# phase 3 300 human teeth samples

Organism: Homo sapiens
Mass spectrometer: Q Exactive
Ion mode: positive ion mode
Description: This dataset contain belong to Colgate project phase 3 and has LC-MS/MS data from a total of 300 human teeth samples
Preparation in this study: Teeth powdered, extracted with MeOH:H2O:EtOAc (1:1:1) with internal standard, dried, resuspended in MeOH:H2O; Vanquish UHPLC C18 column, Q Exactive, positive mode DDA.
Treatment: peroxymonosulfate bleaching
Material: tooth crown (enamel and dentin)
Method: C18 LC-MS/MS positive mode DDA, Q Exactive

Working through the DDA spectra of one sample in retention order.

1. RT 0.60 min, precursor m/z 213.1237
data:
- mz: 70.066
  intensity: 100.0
  label: "C4H8N+"
- mz: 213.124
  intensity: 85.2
  label: "precursor"
- mz: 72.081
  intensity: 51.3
  label: "C4H10N+"
- mz: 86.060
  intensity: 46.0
  label: "C4H8NO+"
- mz: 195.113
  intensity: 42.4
  label: "C10H15N2O2+ loss of H2O"
- mz: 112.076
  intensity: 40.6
  label: "C6H10NO+"
- mz: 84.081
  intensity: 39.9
  label: "C5H10N+"
- mz: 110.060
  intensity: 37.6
  label: "C6H8NO+"
- mz: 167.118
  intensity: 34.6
  label: "C9H15N2O+ loss of CH2O2"
- mz: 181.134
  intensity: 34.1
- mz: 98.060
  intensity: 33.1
  label: "C5H8NO+"
- mz: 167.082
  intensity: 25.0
  label: "C8H11N2O2+ loss of C2H6O"
- mz: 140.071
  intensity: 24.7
  label: "C7H10NO2+ loss of C3H7NO"
- mz: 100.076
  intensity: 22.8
  label: "C5H10NO+"
- mz: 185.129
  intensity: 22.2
  label: "C9H17N2O2+ loss of CO"
- mz: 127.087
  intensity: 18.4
  label: "C6H11N2O+ loss of C4H6O2"
- mz: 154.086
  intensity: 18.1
  label: "C8H12NO2+ loss of C2H5NO"
- mz: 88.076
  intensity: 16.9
  label: "C4H10NO+"
- mz: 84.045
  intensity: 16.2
  label: "C4H6NO+"
- mz: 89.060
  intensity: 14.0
  label: "C4H9O2+"
- mz: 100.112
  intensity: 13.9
  label: "C6H14N+"
- mz: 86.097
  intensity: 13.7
  label: "C5H12N+"
Call: C10H17N2O3+; most likely C10H16N2O3 as [M+H]+. No structure assigned. Class: Carboxylic acids and derivatives.

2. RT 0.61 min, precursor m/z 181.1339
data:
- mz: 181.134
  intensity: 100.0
  label: "precursor"
- mz: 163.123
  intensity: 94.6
  label: "C10H15N2+ loss of H2O"
- mz: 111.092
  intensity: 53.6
  label: "C6H11N2+ loss of C4H6O"
- mz: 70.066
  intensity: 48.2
  label: "C4H8N+"
- mz: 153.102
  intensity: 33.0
  label: "C8H13N2O+ loss of C2H4"
- mz: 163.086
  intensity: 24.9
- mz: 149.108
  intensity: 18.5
  label: "C9H13N2+ loss of CH4O"
- mz: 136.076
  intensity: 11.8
  label: "C8H10NO+ loss of C2H7N"
- mz: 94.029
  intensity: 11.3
  label: "C5H4NO+ loss of C5H13N"
- mz: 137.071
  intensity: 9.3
  label: "C7H9N2O+ loss of C3H8"
- mz: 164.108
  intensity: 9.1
  label: "C10H14NO+ loss of NH3"
- mz: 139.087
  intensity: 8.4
  label: "C7H11N2O+ loss of C3H6"
- mz: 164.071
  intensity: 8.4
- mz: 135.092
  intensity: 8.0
  label: "C8H11N2+ loss of C2H6O"
- mz: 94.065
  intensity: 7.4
  label: "C6H8N+ loss of C4H9NO"
- mz: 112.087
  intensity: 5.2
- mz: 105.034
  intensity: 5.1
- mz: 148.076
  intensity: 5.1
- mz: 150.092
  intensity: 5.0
  label: "C9H12NO+ loss of CH5N"
- mz: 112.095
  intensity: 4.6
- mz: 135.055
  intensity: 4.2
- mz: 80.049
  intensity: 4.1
  label: "C5H6N+"
Call: Composition C10H17N2O+; not identified further.

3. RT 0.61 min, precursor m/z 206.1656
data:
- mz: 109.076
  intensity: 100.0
  label: "C6H9N2+ loss of C6H11N"
- mz: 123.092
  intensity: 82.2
  label: "C7H11N2+ loss of C5H9N"
- mz: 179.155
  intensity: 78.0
  label: "C11H19N2+ loss of HCN"
- mz: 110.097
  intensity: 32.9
  label: "C7H12N+ loss of C5H8N2"
- mz: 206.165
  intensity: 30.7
  label: "precursor"
- mz: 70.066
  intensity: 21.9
  label: "C4H8N+"
- mz: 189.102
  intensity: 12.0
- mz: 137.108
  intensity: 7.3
  label: "C8H13N2+ loss of C4H7N"
- mz: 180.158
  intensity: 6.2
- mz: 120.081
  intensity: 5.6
  label: "C8H10N+ loss of C4H10N2"
- mz: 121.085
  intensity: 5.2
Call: Composition C12H20N3+; not identified further.

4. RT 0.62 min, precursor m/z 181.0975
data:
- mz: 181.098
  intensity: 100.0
  label: "precursor"
- mz: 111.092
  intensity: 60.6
  label: "C6H11N2+ loss of C3H2O2"
- mz: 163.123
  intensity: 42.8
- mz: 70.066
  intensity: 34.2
  label: "C4H8N+"
- mz: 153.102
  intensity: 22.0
  label: "C8H13N2O+ loss of CO"
- mz: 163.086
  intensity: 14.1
  label: "C9H11N2O+ loss of H2O"
- mz: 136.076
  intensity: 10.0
  label: "C8H10NO+ loss of CH3NO"
- mz: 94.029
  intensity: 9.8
  label: "C5H4NO+ loss of C4H9NO"
- mz: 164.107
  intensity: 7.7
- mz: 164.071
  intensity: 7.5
  label: "C9H10NO2+ loss of NH3"
- mz: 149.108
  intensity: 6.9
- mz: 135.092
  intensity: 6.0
  label: "C8H11N2+ loss of CH2O2"
- mz: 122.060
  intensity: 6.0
  label: "C7H8NO+ loss of C2H5NO"
- mz: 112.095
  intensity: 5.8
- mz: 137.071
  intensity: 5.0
  label: "C7H9N2O+ loss of C2H4O"
- mz: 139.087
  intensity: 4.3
  label: "C7H11N2O+ loss of C2H2O"
- mz: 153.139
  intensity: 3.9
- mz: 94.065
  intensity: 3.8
  label: "C6H8N+ loss of C3H5NO2"
- mz: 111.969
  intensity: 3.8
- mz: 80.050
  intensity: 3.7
  label: "C5H6N+"
- mz: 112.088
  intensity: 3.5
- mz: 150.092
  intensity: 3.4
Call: Composition C9H13N2O2+; not identified further.

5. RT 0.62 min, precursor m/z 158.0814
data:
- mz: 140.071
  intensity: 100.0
  label: "C7H10NO2+ loss of H2O"
- mz: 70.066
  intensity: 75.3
  label: "C4H8N+ loss of C3H4O3"
- mz: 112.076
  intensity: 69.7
  label: "C6H10NO+ loss of CH2O2"
- mz: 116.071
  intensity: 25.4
  label: "C5H10NO2+ loss of C2H2O"
- mz: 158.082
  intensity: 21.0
  label: "precursor"
- mz: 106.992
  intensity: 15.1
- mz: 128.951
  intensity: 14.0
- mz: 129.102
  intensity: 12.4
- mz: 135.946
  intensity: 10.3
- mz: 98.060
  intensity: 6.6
  label: "C5H8NO+ loss of C2H4O2"
- mz: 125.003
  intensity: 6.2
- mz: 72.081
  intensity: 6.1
  label: "C4H10N+ loss of C3H2O3"
- mz: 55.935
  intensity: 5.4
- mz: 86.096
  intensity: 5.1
  label: "C5H12N+ loss of C2O3"
- mz: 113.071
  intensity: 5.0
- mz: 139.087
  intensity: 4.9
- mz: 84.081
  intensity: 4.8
  label: "C5H10N+ loss of C2H2O3"
- mz: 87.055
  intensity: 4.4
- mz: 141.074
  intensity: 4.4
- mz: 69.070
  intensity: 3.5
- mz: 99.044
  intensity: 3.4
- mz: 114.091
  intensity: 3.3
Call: C7H12NO3+; most likely C7H11NO3 as [M+H]+. No structure assigned.
Chance of each structure for C7H11NO3 [M+H]+: N-acetylproline, CC(=O)N1CCCC1C(=O)O: 0.45; not listed: 0.55
